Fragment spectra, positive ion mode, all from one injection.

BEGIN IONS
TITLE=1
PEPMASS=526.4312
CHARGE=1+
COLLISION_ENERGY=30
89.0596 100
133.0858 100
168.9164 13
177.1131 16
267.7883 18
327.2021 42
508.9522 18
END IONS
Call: Ion C27H60NO8+, likely [M+NH4]+ of C27H56O8; structure open. Class: Organooxygen compounds. (p = 0.97). Observed at 15.9 min.
Ranked candidates for C27H56O8 [M+NH4]+: CCCCCCCCCCCCCOCCOCCOCCOCCOCCOCCOCCO, p=0.19 | CCCCCCCCCCCC(C)OCCOCCOCCOCCOCCOCCOCCO (in silico), p=0.10 | other, p=0.71

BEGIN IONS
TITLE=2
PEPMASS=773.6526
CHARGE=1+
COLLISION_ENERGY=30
86.0962 3
184.0733 100 C5H15NO4P+
END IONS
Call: [M+H]+ of SM 39:1;O2, C44H89N2O6P. (p = 0.97). Observed at 15.9 min.

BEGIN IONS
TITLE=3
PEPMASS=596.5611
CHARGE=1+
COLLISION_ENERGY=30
102.1003 16
222.2214 100 C15H28N+
255.9715 16
398.9729 17
527.6891 16
END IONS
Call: Ion formula C37H74NO4+; adduct and structure open. (p = 0.92). Observed at 15.9 min.

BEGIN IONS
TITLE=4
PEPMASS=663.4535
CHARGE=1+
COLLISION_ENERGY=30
114.1374 3
134.8414 3
383.1425 5
439.2031 28 C26H32O4P+
454.4216 3
495.2658 100 C30H40O4P+
495.3594 6
496.2655 5
551.3280 58 C34H48O4P+
607.3906 26 C38H56O4P+ loss of C4H8
END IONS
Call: Putatively Tris(2,4-di-tert-butylphenyl)phosphate (C42H63O4P, [M+H]+): CC(C)(C)c1ccc(OP(=O)(Oc2ccc(C(C)(C)C)cc2C(C)(C)C)Oc2ccc(C(C)(C)C)cc2C(C)(C)C)c(C(C)(C)C)c1. Belongs to Organic acids and derivatives > Organic phosphoric acids and derivatives. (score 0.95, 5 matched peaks). Observed at 15.9 min.

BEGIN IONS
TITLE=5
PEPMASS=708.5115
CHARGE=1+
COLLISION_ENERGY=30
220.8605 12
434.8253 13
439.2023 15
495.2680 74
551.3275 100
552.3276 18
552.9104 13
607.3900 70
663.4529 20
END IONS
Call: No annotation. Observed at 15.9 min.

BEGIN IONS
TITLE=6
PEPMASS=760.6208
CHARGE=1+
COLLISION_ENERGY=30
86.0965 3
184.0731 100 C5H15NO4P+
END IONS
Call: [M+H]+ of PC O-35:1, C43H86NO7P (rule-based lipid annotation). Observed at 15.9 min.

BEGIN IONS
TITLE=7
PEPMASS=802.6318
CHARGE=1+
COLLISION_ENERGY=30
86.0963 3
184.0732 100 C5H15NO4P+
END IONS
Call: Fragments are those of a phosphatidylcholine. Mass fits PC 37:1, C45H88NO8P, as [M+H]+. Sum composition; the individual chains are not resolved. Observed at 15.9 min.

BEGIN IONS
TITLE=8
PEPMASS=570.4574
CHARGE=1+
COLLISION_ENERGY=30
61.0110 16
89.0595 100 C4H9O2+
133.0858 92 C6H13O3+
144.9969 17 CH5O8+
177.1134 27
371.2281 21
394.8620 16
END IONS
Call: Ion C29H64NO9+, likely [M+NH4]+ of C29H60O9; structure open. Class: Organooxygen compounds. (p = 0.94). Observed at 15.9 min.
Ranked candidates for C29H60O9 [M+NH4]+: CCCCCCCCCCCC(C)OCCOCCOCCOCCOCCOCCOCCOCCO, p=0.26 | CCCCCCCCCCCCCOCCOCCOCCOCCOCCOCCOCCOCCO, p=0.14 | CCCCCCCCCCC(CC)OCCOCCOCCOCCOCCOCCOCCOCCO (in silico), p=0.04 | CCCCCCC(CCCCCC)OCCOCCOCCOCCOCCOCCOCCOCCO (in silico), p=0.03 | other, p=0.53

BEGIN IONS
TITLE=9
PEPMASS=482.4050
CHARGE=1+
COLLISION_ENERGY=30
89.0596 100
133.0860 89
162.9345 21
240.2433 23
283.1751 43 C12H27O7+
358.3480 22
END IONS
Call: Ion C25H56NO7+, likely [M+NH4]+ of C25H52O7; structure open. Class: Organooxygen compounds. (p = 0.96). Observed at 15.9 min.
Ranked candidates for C25H52O7 [M+NH4]+: CCCCCCCCCCCCCOCCOCCOCCOCCOCCOCCO, p=0.30 | CCCCCCCCCCCC(C)OCCOCCOCCOCCOCCOCCO (in silico), p=0.04 | CC(C)CCCCCCCCCCOCCOCCOCCOCCOCCOCCO, p=0.03 | other, p=0.63

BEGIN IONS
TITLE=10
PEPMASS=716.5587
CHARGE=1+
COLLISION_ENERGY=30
81.0697 7 C6H9+
83.0854 7 C6H11+
95.0853 10 C7H11+
97.1010 8 C7H13+
109.1010 6 C8H13+
111.1165 4 C8H15+
121.1009 10 C9H13+
135.1166 8 C10H15+
149.1321 4 C11H17+
280.2995 5 C19H38N+
294.3153 6 C20H40N+
311.2577 8 C19H35O3+
325.2734 100 C20H37O3+
326.2770 7
339.2889 68 C21H39O3+
340.2917 4
378.2763 13 C19H41NO4P+
392.2922 19 C20H43NO4P+
END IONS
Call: Ion C40H79NO7P+, likely [M+H]+ of C40H78NO7P; structure open. Class: Glycerophospholipids. (p = 0.94). Observed at 15.9 min.

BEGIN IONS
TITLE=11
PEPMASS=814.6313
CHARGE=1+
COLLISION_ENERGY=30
86.0963 3
184.0733 100 C5H15NO4P+
814.6317 2 C46H89NO8P+ (precursor)
END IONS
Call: Ion C46H89NO8P+, likely [M+H]+ of C46H88NO8P; structure open. Class: Glycerophospholipids. (p = 1.00). Observed at 16.0 min.

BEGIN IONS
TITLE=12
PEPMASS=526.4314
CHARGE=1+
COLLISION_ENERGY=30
88.1119 27
89.0595 96
133.0859 100
177.1113 17
327.2005 39 C14H31O8+
END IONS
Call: Ion formula C27H60NO8+; adduct and structure open. Class: Organooxygen compounds. (p = 0.94). Observed at 16.0 min.

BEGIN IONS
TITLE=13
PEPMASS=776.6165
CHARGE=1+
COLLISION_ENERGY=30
86.0962 3
124.9997 3
184.0731 100 C5H15NO4P+
185.0766 22
186.0777 14
END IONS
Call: Ion C43H87NO8P+, likely [M+H]+ of C43H86NO8P; structure open. Class: Glycerophospholipids. (p = 1.00). Observed at 16.0 min.

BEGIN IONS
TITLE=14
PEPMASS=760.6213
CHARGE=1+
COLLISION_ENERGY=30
86.0963 2
184.0731 100 C5H15NO4P+
185.0767 2
END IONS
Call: ether phosphatidylcholine; PC O-35:1; C43H86NO7P; [M+H]+. Only the total of carbons and double bonds is known. Observed at 16.0 min.

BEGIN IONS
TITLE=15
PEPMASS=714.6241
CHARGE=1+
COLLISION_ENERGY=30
83.0492 16 C5H7O+
83.0856 10 C6H11+
85.0649 15 C5H9O+
95.0493 8 C6H7O+
95.0854 9 C7H11+
109.1011 8 C8H13+
113.0594 81 C6H9O2+
114.0628 19
121.1012 11 C9H13+
135.1168 8 C10H15+
173.0808 24 C8H13O4+
174.0852 9
311.2591 21
325.2734 100 C20H37O3+
326.2775 8
339.2895 49 C21H39O3+
378.2765 7
392.2920 17 C24H40O4+•
END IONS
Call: Ion formula C42H84NO7+; adduct and structure open. (p = 0.95). Observed at 16.0 min.

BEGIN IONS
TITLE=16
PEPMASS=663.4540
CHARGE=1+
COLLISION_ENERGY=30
383.1412 5
439.2029 27 C26H32O4P+
495.2651 100 C30H40O4P+
495.3594 3
496.2689 6
551.3285 56 C34H48O4P+
552.3299 6
607.3904 21 C38H56O4P+ loss of C4H8
END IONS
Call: Putatively Tris(2,4-di-tert-butylphenyl)phosphate (C42H63O4P, [M+H]+): CC(C)(C)c1ccc(OP(=O)(Oc2ccc(C(C)(C)C)cc2C(C)(C)C)Oc2ccc(C(C)(C)C)cc2C(C)(C)C)c(C(C)(C)C)c1. Class: Organic acids and derivatives / Organic phosphoric acids and derivatives. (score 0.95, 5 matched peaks). Observed at 16.0 min.

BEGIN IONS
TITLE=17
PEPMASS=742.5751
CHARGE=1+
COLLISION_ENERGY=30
81.0701 11 C6H9+
83.0855 7 C6H11+
95.0856 16 C7H11+
109.1015 11 C8H13+
113.0595 17 C6H9O2+
123.1174 6 C9H15+
133.1022 7
163.8945 5
321.3174 6
325.2740 15 C20H37O3+
337.2741 100 C21H37O3+
339.2895 21 C21H39O3+
365.3074 7
406.3069 22 C21H45NO4P+
517.4878 6
592.3760 7
682.5549 6
742.5673 27 C42H81NO7P+ (precursor)
END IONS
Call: Ion formula C42H81NO7P+; adduct and structure open. Class: Glycerophospholipids. (p = 0.98). Observed at 16.0 min.

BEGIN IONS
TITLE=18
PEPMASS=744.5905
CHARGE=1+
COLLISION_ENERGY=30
81.0698 12 C6H9+
83.0854 39 C6H11+
85.1012 10 C6H13+
95.0852 15 C7H11+
97.1009 46 C7H13+
109.1005 10 C8H13+
111.1167 29 C8H15+
121.1014 4
123.1170 7 C9H15+
125.1326 7 C9H17+
137.1326 4
184.0734 2
308.2952 9 C20H38NO+
321.3161 7
338.2800 3
603.5709 100 C40H75O3+
603.6987 3
604.5750 9
END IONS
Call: Ion formula C42H83NO7P+; adduct and structure open. Class: Glycerophospholipids. (p = 1.00). Observed at 16.0 min.

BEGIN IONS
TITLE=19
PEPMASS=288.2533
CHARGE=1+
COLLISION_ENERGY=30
50.9573 11
88.0757 38 C4H10NO+
106.0861 100 C4H12NO2+
227.2010 17 C14H27O2+ loss of C2H7NO
288.2530 18 C16H34NO3+ (precursor)
END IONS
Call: Lauryl diethanolamide, CCCCCCCCCCCC(=O)N(CCO)CCO or a close isomer (C16H33NO3, [M+H]+). Class: Fatty Acyls. (p = 0.99). Observed at 16.0 min.
Ranked candidates for C16H33NO3 [M+H]+: Lauryl diethanolamide, CCCCCCCCCCCC(=O)N(CCO)CCO, p=0.16 | other, p=0.84

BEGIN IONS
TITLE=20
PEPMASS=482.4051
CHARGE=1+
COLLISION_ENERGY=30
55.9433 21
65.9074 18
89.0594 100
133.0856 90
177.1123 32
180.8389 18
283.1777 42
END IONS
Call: Ion C25H56NO7+, likely [M+NH4]+ of C25H52O7; structure open. Class: Organooxygen compounds. (p = 0.91). Observed at 16.0 min.
Ranked candidates for C25H52O7 [M+NH4]+: CCCCCCCCCCCCCOCCOCCOCCOCCOCCOCCO, p=0.28 | CCCCCCCCCCCC(C)OCCOCCOCCOCCOCCOCCO (in silico), p=0.06 | other, p=0.66

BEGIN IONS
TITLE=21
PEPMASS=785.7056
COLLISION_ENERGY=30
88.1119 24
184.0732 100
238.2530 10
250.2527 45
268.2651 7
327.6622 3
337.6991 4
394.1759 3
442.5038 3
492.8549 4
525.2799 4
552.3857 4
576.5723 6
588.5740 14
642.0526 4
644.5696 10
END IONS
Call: Not annotated. Observed at 16.0 min.

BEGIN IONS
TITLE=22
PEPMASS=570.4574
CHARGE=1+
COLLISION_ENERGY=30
88.1117 17
89.0595 84 C4H9O2+
133.0856 100 C6H13O3+
177.1121 20 C8H17O4+
319.1334 14
337.2671 14
371.2251 26
454.9979 15
END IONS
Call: Ion C29H64NO9+, likely [M+NH4]+ of C29H60O9; structure open. Class: Organooxygen compounds. (p = 0.93). Observed at 16.0 min.
Ranked candidates for C29H60O9 [M+NH4]+: CCCCCCCCCCCC(C)OCCOCCOCCOCCOCCOCCOCCOCCO, p=0.26 | CCCCCCCCCCCCCOCCOCCOCCOCCOCCOCCOCCOCCO, p=0.14 | CCCCCCCCCCC(CC)OCCOCCOCCOCCOCCOCCOCCOCCO (in silico), p=0.04 | CCCCCCC(CCCCCC)OCCOCCOCCOCCOCCOCCOCCOCCO (in silico), p=0.03 | other, p=0.53

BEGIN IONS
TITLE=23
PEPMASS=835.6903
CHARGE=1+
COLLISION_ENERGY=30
124.9994 2
184.0732 100 C5H15NO4P+
END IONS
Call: Ion formula C46H96N2O8P+; adduct and structure open. Class: Glycerophospholipids. (p = 0.99). Observed at 16.0 min.

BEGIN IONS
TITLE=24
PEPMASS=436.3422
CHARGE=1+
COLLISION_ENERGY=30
57.0698 9 C4H9+
59.0490 2
59.0602 5
71.0854 16 C5H11+
74.0964 4
88.1117 2
97.0643 3
99.0440 3
101.0592 2
113.0594 3
113.1321 2
149.0231 100 C8H5O3+
167.0336 23 C8H7O4+
END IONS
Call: Ion C26H46NO4+, likely [M+NH4]+ of C26H42O4; structure open. Class: Benzene and substituted derivatives. (p = 0.97). Observed at 16.0 min.

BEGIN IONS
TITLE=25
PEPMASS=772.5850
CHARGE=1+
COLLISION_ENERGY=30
81.0698 2
86.0962 3
95.0853 3
184.0732 100 C5H15NO4P+
631.5655 30 C41H75O4+
632.5688 3
END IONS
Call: Ion formula C43H83NO8P+; adduct and structure open. Class: Glycerophospholipids. (p = 1.00). Observed at 16.0 min.

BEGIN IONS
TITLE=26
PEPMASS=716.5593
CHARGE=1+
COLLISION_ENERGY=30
81.0696 15 C6H9+
83.0490 27 C5H7O+
85.0645 18 C5H9O+
89.0599 12
95.0490 11 C6H7O+
95.0853 12 C7H11+
97.1012 15 C7H13+
113.0595 100 C6H9O2+
114.0633 25
133.0859 16
173.0805 39 C8H13O4+
174.0849 12
311.2586 21
325.2733 87 C20H37O3+
326.2804 12
339.2886 69 C21H39O3+
378.2757 13 C19H41NO4P+
392.2907 17 C20H43NO4P+
END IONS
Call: Ion C40H79NO7P+, likely [M+H]+ of C40H78NO7P; structure open. Class: Glycerophospholipids. (p = 0.99). Observed at 16.0 min.

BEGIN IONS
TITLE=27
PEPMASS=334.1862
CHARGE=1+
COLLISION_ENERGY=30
69.0701 45 C5H9+
97.0646 100 C6H9O+
99.0443 55 C5H7O2+
101.0591 44 C5H9O2+
113.0599 68 C6H9O2+
END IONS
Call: Ion formula C15H28NO7+; adduct and structure open. (p = 0.91). Observed at 16.0 min.

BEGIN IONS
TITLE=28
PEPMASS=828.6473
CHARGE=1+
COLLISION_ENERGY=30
184.0731 100 C5H15NO4P+
185.0770 2
END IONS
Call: Ion formula C47H91NO8P+; adduct and structure open. Class: Glycerophospholipids. (p = 0.99). Observed at 16.0 min.

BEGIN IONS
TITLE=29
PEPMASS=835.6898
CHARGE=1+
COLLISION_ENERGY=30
184.0732 100 C5H15NO4P+
185.0766 14
END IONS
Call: Ion formula C46H96N2O8P+; adduct and structure open. Class: Glycerophospholipids. (p = 0.99). Observed at 16.1 min.

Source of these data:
Organism or sample type: Caenorhabditis elegans
Instrument: Thermo Orbitrap ID-X Tribrid
Method: positive mode lipidomics, C18
Medium: NGM plates with OP50, 51 mM NaCl
Genotype: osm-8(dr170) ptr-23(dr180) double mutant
Time: day 1 adult
Material: whole worms (day 1 adults)
Run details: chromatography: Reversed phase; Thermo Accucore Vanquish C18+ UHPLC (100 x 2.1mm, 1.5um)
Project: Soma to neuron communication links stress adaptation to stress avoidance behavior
